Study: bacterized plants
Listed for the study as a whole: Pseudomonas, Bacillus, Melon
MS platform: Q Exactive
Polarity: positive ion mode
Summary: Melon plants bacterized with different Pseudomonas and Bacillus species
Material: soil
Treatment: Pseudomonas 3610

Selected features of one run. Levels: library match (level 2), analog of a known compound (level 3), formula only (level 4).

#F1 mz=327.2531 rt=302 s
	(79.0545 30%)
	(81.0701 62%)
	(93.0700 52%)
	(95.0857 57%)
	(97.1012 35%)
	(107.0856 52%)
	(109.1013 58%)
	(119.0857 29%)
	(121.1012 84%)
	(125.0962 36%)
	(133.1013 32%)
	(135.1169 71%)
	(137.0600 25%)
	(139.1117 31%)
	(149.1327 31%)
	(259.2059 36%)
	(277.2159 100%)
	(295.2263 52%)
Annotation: Composition C19H35O4+; not identified further. Confidence 1.00.
Peaks:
  79.0545: C6H7+
  81.0701: C6H9+
  93.0700: C7H9+
  95.0857: C7H11+
  97.1012: C7H13+
  107.0856: C8H11+
  109.1013: C8H13+
  119.0857: C9H11+
  125.0962: C8H13O+
  133.1013: C10H13+ loss of C9H22O4
  135.1169: C10H15+ loss of C9H20O4
  137.0600: C8H9O2+ loss of C11H26O2
  139.1117: C9H15O+ loss of C10H20O3
  149.1327: C11H17+ loss of C8H18O4
  259.2059: C18H27O+ loss of CH8O3
  277.2159: C18H29O2+ loss of CH6O2
  295.2263: C18H31O3+ loss of CH4O

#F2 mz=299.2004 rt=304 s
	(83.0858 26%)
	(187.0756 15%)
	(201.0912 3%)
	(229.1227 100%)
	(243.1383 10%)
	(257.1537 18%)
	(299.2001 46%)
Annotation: Composition C20H27O2+; not identified further. Confidence 1.00.
Peaks:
  83.0858: C6H11+
  187.0756: C12H11O2+ loss of C8H16
  229.1227: C15H17O2+ loss of C5H10
  243.1383: C16H19O2+ loss of C4H8
  257.1537: C17H21O2+ loss of C3H6
  299.2001: C20H27O2+ (precursor)

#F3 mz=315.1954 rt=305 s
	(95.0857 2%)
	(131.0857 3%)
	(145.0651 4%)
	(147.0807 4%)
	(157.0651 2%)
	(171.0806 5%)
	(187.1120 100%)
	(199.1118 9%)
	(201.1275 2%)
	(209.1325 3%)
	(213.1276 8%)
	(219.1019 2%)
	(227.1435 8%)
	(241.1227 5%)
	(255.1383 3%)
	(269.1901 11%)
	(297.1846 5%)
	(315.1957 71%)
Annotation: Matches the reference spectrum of 1,4a-dimethyl-9-oxo-7-propan-2-yl-3,4,10,10a-tetrahydro-2H-phenanthrene-1-carboxylic acid. Formula C20H26O3, ion [M+H]+, structure CC(C)c1ccc2c(c1)C(=O)CC1C(C)(C(=O)O)CCCC21C.
Peaks:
  131.0857: C10H11+ loss of C10H16O3
  145.0651: C10H9O+ loss of C10H18O2
  147.0807: C10H11O+ loss of C10H16O2
  171.0806: C12H11O+ loss of C8H16O2
  187.1120: C13H15O+ loss of C7H12O2
  199.1118: C14H15O+ loss of C6H12O2
  209.1325: C16H17+ loss of C4H10O3
  213.1276: C15H17O+ loss of C5H10O2
  227.1435: C16H19O+ loss of C4H8O2
  269.1901: C19H25O+ loss of CH2O2
  315.1957: C20H27O3+ (precursor)

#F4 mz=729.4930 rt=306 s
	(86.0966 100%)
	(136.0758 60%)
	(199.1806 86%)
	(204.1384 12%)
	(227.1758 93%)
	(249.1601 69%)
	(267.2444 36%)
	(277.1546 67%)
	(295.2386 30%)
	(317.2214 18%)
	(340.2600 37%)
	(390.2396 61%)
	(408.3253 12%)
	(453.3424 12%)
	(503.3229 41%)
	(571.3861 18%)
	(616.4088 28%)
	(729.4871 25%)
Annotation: Ion C39H65N6O7+, likely [M+H]+ of C39H64N6O7; structure open. Likely class: Carboxylic acids and derivatives. Confidence 0.98.
Peaks:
  86.0966: C5H12N+
  136.0758: C8H10NO+
  199.1806: C11H23N2O+
  204.1384: C13H18NO+
  227.1758: C12H23N2O2+
  249.1601: C14H21N2O2+
  267.2444: C16H31N2O+
  277.1546: C15H21N2O3+
  295.2386: C17H31N2O2+
  317.2214: C19H29N2O2+
  340.2600: C18H34N3O3+
  390.2396: C21H32N3O4+
  729.4871: C39H65N6O7+ (precursor)

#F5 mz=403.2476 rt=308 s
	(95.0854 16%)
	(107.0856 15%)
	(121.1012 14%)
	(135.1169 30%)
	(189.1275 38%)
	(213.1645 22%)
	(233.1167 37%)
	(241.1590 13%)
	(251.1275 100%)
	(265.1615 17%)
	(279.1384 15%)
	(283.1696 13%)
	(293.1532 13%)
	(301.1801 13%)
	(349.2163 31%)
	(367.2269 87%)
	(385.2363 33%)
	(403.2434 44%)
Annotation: Best ion formula, uncertain: C24H35O5+. Likely class: Steroids and steroid derivatives. Confidence 0.76.
Peaks:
  95.0854: C7H11+
  107.0856: C8H11+
  135.1169: C10H15+
  189.1275: C13H17O+
  213.1645: C16H21+ loss of C8H14O5
  233.1167: C14H17O3+ loss of C10H18O2
  241.1590: C17H21O+ loss of C7H14O4
  251.1275: C14H19O4+ loss of C10H16O
  283.1696: C19H23O2+ loss of C5H12O3
  301.1801: C19H25O3+ loss of C5H10O2
  349.2163: C24H29O2+ loss of 3 H2O
  367.2269: C24H31O3+ loss of 2 H2O
  385.2363: C24H33O4+ loss of H2O

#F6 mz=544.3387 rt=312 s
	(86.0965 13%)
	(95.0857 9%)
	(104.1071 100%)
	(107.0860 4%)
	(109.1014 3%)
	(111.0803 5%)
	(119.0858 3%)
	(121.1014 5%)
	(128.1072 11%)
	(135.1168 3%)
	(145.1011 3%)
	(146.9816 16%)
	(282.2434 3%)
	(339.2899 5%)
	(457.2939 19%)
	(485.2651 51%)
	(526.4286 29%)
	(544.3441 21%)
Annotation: Lipid LPC 18:1 (C26H52NO7P, [M+Na]+); chains and positions are not fixed. Another ion of the same compound would help confirm this. Confidence 0.90.
Peaks:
  86.0965: C5H12N+
  95.0857: C7H11+
  104.1071: C5H14NO+
  111.0803: C7H11O+
  128.1072: C7H14NO+
  146.9816: C2H5NaO4P+
  339.2899: C21H39O3+
  485.2651: C23H43NaO7P+ loss of C3H9N
  544.3441: C26H52NNaO7P+ (precursor)

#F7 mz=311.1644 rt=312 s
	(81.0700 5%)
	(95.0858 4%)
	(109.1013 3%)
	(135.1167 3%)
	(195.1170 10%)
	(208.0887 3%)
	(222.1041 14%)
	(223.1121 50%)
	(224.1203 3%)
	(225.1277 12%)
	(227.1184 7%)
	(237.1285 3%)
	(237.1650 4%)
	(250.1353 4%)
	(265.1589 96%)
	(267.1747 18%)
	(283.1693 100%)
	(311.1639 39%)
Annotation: Composition C20H23O3+; not identified further. Confidence 0.97.
Peaks:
  81.0700: C6H9+
  95.0858: C7H11+
  195.1170: C15H15+ loss of C5H8O3
  222.1041: C16H14O+•
  223.1121: C16H15O+ loss of C4H8O2
  225.1277: C16H17O+ loss of C4H6O2
  265.1589: C19H21O+ loss of CH2O2
  267.1747: C19H23O+ loss of CO2
  283.1693: C19H23O2+ loss of CO
  311.1639: C20H23O3+ (precursor)

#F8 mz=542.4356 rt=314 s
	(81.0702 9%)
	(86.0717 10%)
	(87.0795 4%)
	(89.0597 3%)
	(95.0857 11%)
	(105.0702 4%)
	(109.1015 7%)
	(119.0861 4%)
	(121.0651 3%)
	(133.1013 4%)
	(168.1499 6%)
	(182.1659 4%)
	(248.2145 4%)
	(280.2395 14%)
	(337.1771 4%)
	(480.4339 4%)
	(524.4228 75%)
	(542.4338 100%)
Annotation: Best formula C31H60NO4P as [M+H]+; not identified further.
Peaks:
  81.0702: C6H9+
  87.0795: C5H11O+
  95.0857: C7H11+
  105.0702: C8H9+
  109.1015: C8H13+
  119.0861: C9H11+
  121.0651: C8H9O+
  133.1013: C10H13+
  524.4228: C31H59NO3P+ loss of H2O
  542.4338: C31H61NO4P+ (precursor)

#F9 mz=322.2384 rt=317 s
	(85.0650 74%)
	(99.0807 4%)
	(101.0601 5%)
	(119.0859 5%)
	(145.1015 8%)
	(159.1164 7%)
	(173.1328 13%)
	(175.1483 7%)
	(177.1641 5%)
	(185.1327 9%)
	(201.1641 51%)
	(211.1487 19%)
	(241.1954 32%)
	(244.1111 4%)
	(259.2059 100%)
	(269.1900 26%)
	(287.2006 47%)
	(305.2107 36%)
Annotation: Composition C19H32NO3+; not identified further. Confidence 1.00.
Peaks:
  85.0650: C5H9O+
  101.0601: C5H9O2+
  119.0859: C9H11+
  145.1015: C11H13+ loss of C8H19NO3
  159.1164: C12H15+ loss of C7H17NO3
  173.1328: C13H17+ loss of C6H15NO3
  175.1483: C13H19+ loss of C6H13NO3
  177.1641: C13H21+ loss of C6H11NO3
  201.1641: C15H21+ loss of C4H11NO3
  211.1487: C16H19+ loss of C3H13NO3
  241.1954: C18H25+ loss of CH7NO3
  259.2059: C18H27O+ loss of CH5NO2
  269.1900: C19H25O+ loss of 2 H2O + NH3
  287.2006: C19H27O2+ loss of H2O + NH3
  305.2107: C19H29O3+ loss of NH3

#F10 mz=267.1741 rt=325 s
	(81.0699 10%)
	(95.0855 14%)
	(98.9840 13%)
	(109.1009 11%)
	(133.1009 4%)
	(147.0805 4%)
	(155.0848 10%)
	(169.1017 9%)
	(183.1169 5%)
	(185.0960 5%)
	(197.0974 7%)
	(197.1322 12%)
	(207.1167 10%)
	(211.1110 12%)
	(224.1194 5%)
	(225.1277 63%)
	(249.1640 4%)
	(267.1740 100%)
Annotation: Composition C19H23O+; not identified further. Confidence 1.00.
Peaks:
  81.0699: C6H9+ loss of C13H14O
  95.0855: C7H11+ loss of C12H12O
  109.1009: C8H13+ loss of C11H10O
  133.1009: C10H13+ loss of C9H10O
  147.0805: C10H11O+ loss of C9H12
  155.0848: C12H11+ loss of C7H12O
  169.1017: C13H13+ loss of C6H10O
  183.1169: C14H15+ loss of C5H8O
  185.0960: C13H13O+ loss of C6H10
  197.0974: C14H13O+ loss of C5H10
  197.1322: C15H17+ loss of C4H6O
  207.1167: C16H15+ loss of C3H8O
  211.1110: C15H15O+ loss of C4H8
  225.1277: C16H17O+ loss of C3H6
  249.1640: C19H21+ loss of H2O
  267.1740: C19H23O+ (precursor)

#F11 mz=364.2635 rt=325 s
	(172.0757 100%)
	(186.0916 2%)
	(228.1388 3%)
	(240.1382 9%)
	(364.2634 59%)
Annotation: Ion C25H34NO+, likely [M+H]+ of C25H33NO; structure open. Likely class: Prenol lipids. Confidence 0.86.
Peaks:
  172.0757: C11H10NO+ loss of C14H24
  240.1382: C16H18NO+ loss of C9H16
  364.2634: C25H34NO+ (precursor)
Possible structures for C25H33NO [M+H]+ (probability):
  CC(C)=CCCC(C)=CCCC(C)=CCc1c(C)[nH]c2ccccc2c1=O, p=46%
  not listed, p=54%

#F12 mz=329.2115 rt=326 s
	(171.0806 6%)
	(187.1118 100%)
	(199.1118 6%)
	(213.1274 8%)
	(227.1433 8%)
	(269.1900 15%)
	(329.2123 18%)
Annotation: Ion C21H29O3+, likely [M+H]+ of C21H28O3; structure open. Confidence 0.99.
Peaks:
  171.0806: C12H11O+ loss of C9H18O2
  187.1118: C13H15O+ loss of C8H14O2
  199.1118: C14H15O+ loss of C7H14O2
  213.1274: C15H17O+ loss of C6H12O2
  227.1433: C16H19O+ loss of C5H10O2
  269.1900: C19H25O+ loss of C2H4O2
  329.2123: C21H29O3+ (precursor)
Possible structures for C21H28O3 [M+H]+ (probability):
  methyl 7-oxodehydroabietate, COC(=O)C1(C)CCCC2(C)c3ccc(C(C)C)cc3C(=O)CC12, p=49%
  COC(=O)C1(C)CCCC2(C)c3cc(O)c(C(C)C)cc3C=CC12, p=14%
  C=C(C)c1cc(O)cc2c1CCC1C(C)(C(=O)OC)CCCC21C, p=6%
  not listed, p=31%

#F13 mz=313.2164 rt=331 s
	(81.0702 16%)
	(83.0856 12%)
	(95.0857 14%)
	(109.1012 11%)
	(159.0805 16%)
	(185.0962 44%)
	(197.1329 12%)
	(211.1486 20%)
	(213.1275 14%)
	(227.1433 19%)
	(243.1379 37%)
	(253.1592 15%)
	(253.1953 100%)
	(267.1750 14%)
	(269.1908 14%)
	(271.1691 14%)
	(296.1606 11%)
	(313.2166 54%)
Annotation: Composition C21H29O2+; not identified further. Confidence 0.98.
Peaks:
  81.0702: C6H9+
  83.0856: C6H11+
  95.0857: C7H11+
  109.1012: C8H13+
  159.0805: C11H11O+ loss of C10H18O
  185.0962: C13H13O+ loss of C8H16O
  197.1329: C15H17+ loss of C6H12O2
  211.1486: C16H19+ loss of C5H10O2
  213.1275: C15H17O+ loss of C6H12O
  227.1433: C16H19O+ loss of C5H10O
  243.1379: C16H19O2+ loss of C5H10
  253.1592: C18H21O+ loss of C3H8O
  253.1953: C19H25+ loss of C2H4O2
  267.1750: C19H23O+ loss of C2H6O
  269.1908: C19H25O+ loss of C2H4O
  271.1691: C18H23O2+ loss of C3H6
  313.2166: C21H29O2+ (precursor)

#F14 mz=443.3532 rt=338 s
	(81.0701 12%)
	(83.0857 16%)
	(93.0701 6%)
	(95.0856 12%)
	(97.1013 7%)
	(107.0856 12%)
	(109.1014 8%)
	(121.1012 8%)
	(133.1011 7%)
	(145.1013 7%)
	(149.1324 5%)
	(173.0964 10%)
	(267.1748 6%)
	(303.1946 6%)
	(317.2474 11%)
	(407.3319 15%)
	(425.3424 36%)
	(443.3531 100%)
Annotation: Level 3: related to the [M+H]+ ion of Ergosterol peroxide, CC(C)C(C)C=CC(C)C1CCC2C1(C)CCC1C23C=CC2(CC(O)CCC12C)OO3, with +CH2 (+14.0157 Da). Formula C29H46O3, [M+H]+. Treat the relationship as a lead only.
Peaks:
  81.0701: C6H9+
  83.0857: C6H11+
  93.0701: C7H9+
  95.0856: C7H11+
  97.1013: C7H13+
  107.0856: C8H11+
  109.1014: C8H13+
  133.1011: C10H13+
  145.1013: C11H13+
  149.1324: C11H17+
  173.0964: C12H13O+
  407.3319: C29H43O+ loss of 2 H2O
  425.3424: C29H45O2+ loss of H2O
  443.3531: C29H47O3+ (precursor)

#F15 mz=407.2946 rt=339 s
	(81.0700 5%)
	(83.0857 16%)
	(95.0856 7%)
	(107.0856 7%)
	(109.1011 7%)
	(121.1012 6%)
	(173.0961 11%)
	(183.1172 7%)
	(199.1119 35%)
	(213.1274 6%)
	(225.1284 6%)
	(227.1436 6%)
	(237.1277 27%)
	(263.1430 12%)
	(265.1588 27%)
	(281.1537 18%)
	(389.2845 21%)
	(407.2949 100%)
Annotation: Composition C28H39O2+; not identified further. Confidence 0.97.
Peaks:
  81.0700: C6H9+
  83.0857: C6H11+
  95.0856: C7H11+
  107.0856: C8H11+
  109.1011: C8H13+
  173.0961: C12H13O+
  183.1172: C14H15+
  199.1119: C14H15O+
  213.1274: C15H17O+ loss of C13H22O
  225.1284: C16H17O+ loss of C12H22O
  227.1436: C16H19O+ loss of C12H20O
  237.1277: C17H17O+ loss of C11H22O
  263.1430: C19H19O+ loss of C9H20O
  265.1588: C19H21O+ loss of C9H18O
  281.1537: C19H21O2+ loss of C9H18
  389.2845: C28H37O+ loss of H2O
  407.2949: C28H39O2+ (precursor)

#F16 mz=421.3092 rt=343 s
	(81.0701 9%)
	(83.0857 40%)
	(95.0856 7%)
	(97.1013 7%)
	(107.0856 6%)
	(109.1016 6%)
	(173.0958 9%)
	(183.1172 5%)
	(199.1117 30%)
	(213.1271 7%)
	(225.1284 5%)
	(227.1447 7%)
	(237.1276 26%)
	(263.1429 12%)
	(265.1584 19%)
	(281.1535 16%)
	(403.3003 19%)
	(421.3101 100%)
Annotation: Composition C29H41O2+; not identified further. Confidence 0.94.
Peaks:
  81.0701: C6H9+
  83.0857: C6H11+
  95.0856: C7H11+
  97.1013: C7H13+
  107.0856: C8H11+
  109.1016: C8H13+
  173.0958: C12H13O+
  183.1172: C14H15+
  199.1117: C14H15O+
  213.1271: C15H17O+
  225.1284: C16H17O+ loss of C13H24O
  227.1447: C16H19O+ loss of C13H22O
  237.1276: C17H17O+ loss of C12H24O
  263.1429: C19H19O+ loss of C10H22O
  265.1584: C19H21O+ loss of C10H20O
  281.1535: C19H21O2+ loss of C10H20
  403.3003: C29H39O+ loss of H2O
  421.3101: C29H41O2+ (precursor)

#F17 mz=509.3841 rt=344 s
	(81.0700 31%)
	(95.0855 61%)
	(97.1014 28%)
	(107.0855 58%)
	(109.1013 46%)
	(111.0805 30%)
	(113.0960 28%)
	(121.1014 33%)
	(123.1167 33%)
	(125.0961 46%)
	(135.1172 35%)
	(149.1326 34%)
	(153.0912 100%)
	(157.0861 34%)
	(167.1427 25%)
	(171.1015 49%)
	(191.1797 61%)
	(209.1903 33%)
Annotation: Composition C30H53O6+; not identified further. Confidence 1.00.
Peaks:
  81.0700: C6H9+
  95.0855: C7H11+
  97.1014: C7H13+
  107.0855: C8H11+
  109.1013: C8H13+
  111.0805: C7H11O+
  113.0960: C7H13O+
  123.1167: C9H15+
  125.0961: C8H13O+
  135.1172: C10H15+
  149.1326: C11H17+
  153.0912: C9H13O2+
  157.0861: C8H13O3+
  167.1427: C11H19O+
  171.1015: C9H15O3+
  191.1797: C14H23+
  209.1903: C14H25O+

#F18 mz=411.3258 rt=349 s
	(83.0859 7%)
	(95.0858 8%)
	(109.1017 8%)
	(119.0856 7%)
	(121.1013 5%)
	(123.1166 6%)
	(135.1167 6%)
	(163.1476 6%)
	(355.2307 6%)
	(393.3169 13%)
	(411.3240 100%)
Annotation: Best ion formula, uncertain: C28H43O2+. Confidence 0.71.
Peaks:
  83.0859: C6H11+
  95.0858: C7H11+
  109.1017: C8H13+
  119.0856: C9H11+
  123.1166: C9H15+
  135.1167: C10H15+
  163.1476: C12H19+
  393.3169: C28H41O+ loss of H2O
  411.3240: C28H43O2+ (precursor)

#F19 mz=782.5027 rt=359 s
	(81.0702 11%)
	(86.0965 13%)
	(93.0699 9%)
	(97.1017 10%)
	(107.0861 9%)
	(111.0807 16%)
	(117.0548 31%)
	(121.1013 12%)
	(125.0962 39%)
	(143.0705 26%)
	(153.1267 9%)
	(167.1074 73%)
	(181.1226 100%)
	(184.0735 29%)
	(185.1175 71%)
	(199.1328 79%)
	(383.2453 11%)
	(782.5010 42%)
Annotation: Composition C42H72NO12+; not identified further. Likely class: Macrolides and analogues. Confidence 1.00.
Peaks:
  81.0702: C6H9+
  93.0699: C7H9+
  97.1017: C7H13+
  107.0861: C8H11+
  111.0807: C7H11O+
  117.0548: C5H9O3+
  125.0962: C8H13O+
  143.0705: C7H11O3+
  153.1267: C10H17O+
  167.1074: C10H15O2+
  181.1226: C11H17O2+
  184.0735: C9H12O4+•
  185.1175: C10H17O3+
  199.1328: C11H19O3+
  782.5010: C42H72NO12+ (precursor)

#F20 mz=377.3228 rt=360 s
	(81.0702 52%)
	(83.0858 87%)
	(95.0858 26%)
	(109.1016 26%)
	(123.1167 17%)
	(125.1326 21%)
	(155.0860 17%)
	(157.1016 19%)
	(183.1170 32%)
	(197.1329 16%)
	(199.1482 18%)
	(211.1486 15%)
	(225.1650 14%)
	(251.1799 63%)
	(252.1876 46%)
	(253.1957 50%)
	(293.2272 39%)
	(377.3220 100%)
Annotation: Composition C28H41+; not identified further. Likely class: Steroids and steroid derivatives. Confidence 0.94.
Peaks:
  81.0702: C6H9+
  83.0858: C6H11+
  95.0858: C7H11+
  109.1016: C8H13+
  123.1167: C9H15+
  125.1326: C9H17+
  155.0860: C12H11+
  157.1016: C12H13+
  183.1170: C14H15+ loss of C14H26
  197.1329: C15H17+ loss of C13H24
  199.1482: C15H19+ loss of C13H22
  211.1486: C16H19+ loss of C12H22
  225.1650: C17H21+ loss of C11H20
  251.1799: C19H23+ loss of C9H18
  252.1876: C19H24+•
  253.1957: C19H25+ loss of C9H16
  293.2272: C22H29+ loss of C6H12
  377.3220: C28H41+ (precursor)
Possible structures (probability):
  CC(C)C(C)C=CC(C)C1CCC2C3=CC=C4C=CCCC4(C)C3=CCC21C as [M+H]+, p=10%
  1alpha-hydroxyvitamin D2, C=C1C(=CC=C2CCCC3(C)C2CCC3C(C)C=CC(C)C(C)C)CC(O)CC1O as [M+H-2H2O]+, p=3%
  not listed, p=87%

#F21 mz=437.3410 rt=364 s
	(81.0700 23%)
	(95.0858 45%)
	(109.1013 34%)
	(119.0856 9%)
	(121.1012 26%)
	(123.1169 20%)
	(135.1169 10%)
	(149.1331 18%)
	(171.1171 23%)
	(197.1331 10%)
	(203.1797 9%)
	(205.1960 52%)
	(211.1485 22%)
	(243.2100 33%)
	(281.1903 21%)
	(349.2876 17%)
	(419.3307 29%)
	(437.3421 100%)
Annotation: Composition C30H45O2+; not identified further. Confidence 0.99.
Peaks:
  81.0700: C6H9+
  95.0858: C7H11+
  109.1013: C8H13+
  119.0856: C9H11+
  123.1169: C9H15+
  135.1169: C10H15+
  149.1331: C11H17+
  171.1171: C13H15+
  197.1331: C15H17+
  203.1797: C15H23+
  205.1960: C15H25+
  211.1485: C16H19+
  243.2100: C18H27+ loss of C12H18O2
  281.1903: C20H25O+ loss of C10H20O
  349.2876: C26H37+ loss of C4H8O2
  419.3307: C30H43O+ loss of H2O
  437.3421: C30H45O2+ (precursor)

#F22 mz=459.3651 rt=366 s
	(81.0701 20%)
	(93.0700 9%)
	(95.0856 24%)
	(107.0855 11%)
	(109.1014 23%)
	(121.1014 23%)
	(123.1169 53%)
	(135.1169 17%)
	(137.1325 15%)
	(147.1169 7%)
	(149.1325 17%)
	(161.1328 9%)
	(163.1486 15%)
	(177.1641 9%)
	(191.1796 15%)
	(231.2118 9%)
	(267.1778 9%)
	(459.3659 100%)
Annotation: Level 4: C30H50OS | [M+H]+.
Peaks:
  81.0701: C6H9+
  93.0700: C7H9+
  95.0856: C7H11+
  107.0855: C8H11+
  109.1014: C8H13+
  123.1169: C9H15+
  135.1169: C10H15+
  137.1325: C10H17+
  147.1169: C11H15+
  149.1325: C11H17+
  161.1328: C12H17+
  163.1486: C12H19+
  177.1641: C13H21+
  191.1796: C14H23+
  231.2118: C17H27+
  267.1778: C16H27OS+ loss of C14H24
  459.3659: C30H51OS+ (precursor)

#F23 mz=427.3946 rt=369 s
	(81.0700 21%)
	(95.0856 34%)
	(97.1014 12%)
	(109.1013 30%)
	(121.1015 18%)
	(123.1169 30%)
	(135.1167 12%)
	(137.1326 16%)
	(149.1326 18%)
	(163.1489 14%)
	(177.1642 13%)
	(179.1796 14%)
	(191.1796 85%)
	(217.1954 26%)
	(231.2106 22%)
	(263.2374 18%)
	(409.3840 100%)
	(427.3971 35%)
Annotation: Ion C30H51O+, likely [M+H]+ of C30H50O; structure open. Confidence 0.97.
Peaks:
  81.0700: C6H9+
  95.0856: C7H11+
  97.1014: C7H13+
  109.1013: C8H13+
  123.1169: C9H15+
  135.1167: C10H15+
  137.1326: C10H17+
  149.1326: C11H17+
  163.1489: C12H19+
  177.1642: C13H21+
  179.1796: C13H23+
  191.1796: C14H23+
  217.1954: C16H25+
  231.2106: C17H27+ loss of C13H24O
  263.2374: C18H31O+ loss of C12H20
  409.3840: C30H49+ loss of H2O
  427.3971: C30H51O+ (precursor)

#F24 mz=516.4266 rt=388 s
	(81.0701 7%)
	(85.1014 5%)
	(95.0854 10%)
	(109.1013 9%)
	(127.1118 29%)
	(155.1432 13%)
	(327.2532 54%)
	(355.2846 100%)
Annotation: Ion C29H58NO6+, likely [M+NH4]+ of C29H54O6; structure open. Likely class: Glycerolipids. Confidence 0.97.
Peaks:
  81.0701: C6H9+
  85.1014: C6H13+
  95.0854: C7H11+
  109.1013: C8H13+
  127.1118: C8H15O+
  155.1432: C10H19O+
  327.2532: C19H35O4+ loss of C10H23NO2
  355.2846: C21H39O4+ loss of C8H19NO2

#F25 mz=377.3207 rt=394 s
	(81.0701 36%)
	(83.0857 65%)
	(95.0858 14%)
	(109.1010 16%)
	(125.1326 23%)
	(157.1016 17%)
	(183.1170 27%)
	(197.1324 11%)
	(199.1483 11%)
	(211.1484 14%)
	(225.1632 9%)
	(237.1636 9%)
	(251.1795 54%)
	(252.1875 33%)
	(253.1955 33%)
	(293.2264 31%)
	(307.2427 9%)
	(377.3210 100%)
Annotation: Composition C28H41+; not identified further. Likely class: Steroids and steroid derivatives. Confidence 0.94.
Peaks:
  81.0701: C6H9+
  83.0857: C6H11+
  95.0858: C7H11+
  109.1010: C8H13+
  125.1326: C9H17+
  157.1016: C12H13+
  183.1170: C14H15+ loss of C14H26
  197.1324: C15H17+ loss of C13H24
  199.1483: C15H19+ loss of C13H22
  211.1484: C16H19+ loss of C12H22
  225.1632: C17H21+ loss of C11H20
  237.1636: C18H21+ loss of C10H20
  251.1795: C19H23+ loss of C9H18
  252.1875: C19H24+•
  253.1955: C19H25+ loss of C9H16
  293.2264: C22H29+ loss of C6H12
  307.2427: C23H31+ loss of C5H10
  377.3210: C28H41+ (precursor)
Possible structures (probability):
  CC(C)C(C)C=CC(C)C1CCC2C3=CC=C4C=CCCC4(C)C3=CCC21C as [M+H]+, p=10%
  1alpha-hydroxyvitamin D2, C=C1C(=CC=C2CCCC3(C)C2CCC3C(C)C=CC(C)C(C)C)CC(O)CC1O as [M+H-2H2O]+, p=3%
  not listed, p=87%

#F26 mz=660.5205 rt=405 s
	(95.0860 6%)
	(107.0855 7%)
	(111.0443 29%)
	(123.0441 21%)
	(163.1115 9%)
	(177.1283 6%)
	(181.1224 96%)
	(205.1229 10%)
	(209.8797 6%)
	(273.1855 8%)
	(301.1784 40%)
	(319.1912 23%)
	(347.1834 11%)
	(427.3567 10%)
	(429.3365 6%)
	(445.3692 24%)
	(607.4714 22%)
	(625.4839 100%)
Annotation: Ion C40H70NO6+, likely [M+NH4]+ of C40H66O6; structure open. Confidence 0.95.
Peaks:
  95.0860: C7H11+
  107.0855: C8H11+
  111.0443: C6H7O2+
  123.0441: C7H7O2+
  163.1115: C11H15O+
  177.1283: C12H17O+
  181.1224: C11H17O2+
  205.1229: C13H17O2+
  273.1855: C18H25O2+
  301.1784: C19H25O3+
  319.1912: C19H27O4+
  347.1834: C20H27O5+
  427.3567: C29H47O2+
  429.3365: C28H45O3+
  445.3692: C29H49O3+
  607.4714: C40H63O4+ loss of 2 H2O + NH3
  625.4839: C40H65O5+ loss of H2O + NH3

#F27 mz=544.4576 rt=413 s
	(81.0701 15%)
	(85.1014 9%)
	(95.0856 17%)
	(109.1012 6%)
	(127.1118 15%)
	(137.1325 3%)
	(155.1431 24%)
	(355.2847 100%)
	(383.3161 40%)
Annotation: Ion C31H62NO6+, likely [M+NH4]+ of C31H58O6; structure open. Likely class: Glycerolipids. Confidence 0.97.
Peaks:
  81.0701: C6H9+
  85.1014: C6H13+
  95.0856: C7H11+
  109.1012: C8H13+
  127.1118: C8H15O+
  155.1431: C10H19O+
  355.2847: C21H39O4+ loss of C10H23NO2
  383.3161: C23H43O4+ loss of C8H19NO2

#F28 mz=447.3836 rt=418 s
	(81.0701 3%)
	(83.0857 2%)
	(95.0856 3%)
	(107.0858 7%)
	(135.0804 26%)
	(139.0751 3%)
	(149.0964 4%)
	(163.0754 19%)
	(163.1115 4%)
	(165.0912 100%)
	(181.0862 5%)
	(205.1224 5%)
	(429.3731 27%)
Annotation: Composition C29H51O3+; not identified further. Confidence 1.00.
Peaks:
  107.0858: C8H11+
  135.0804: C9H11O+
  149.0964: C10H13O+
  163.0754: C10H11O2+
  165.0912: C10H13O2+
  181.0862: C10H13O3+
  205.1224: C13H17O2+
  429.3731: C29H49O2+ loss of H2O
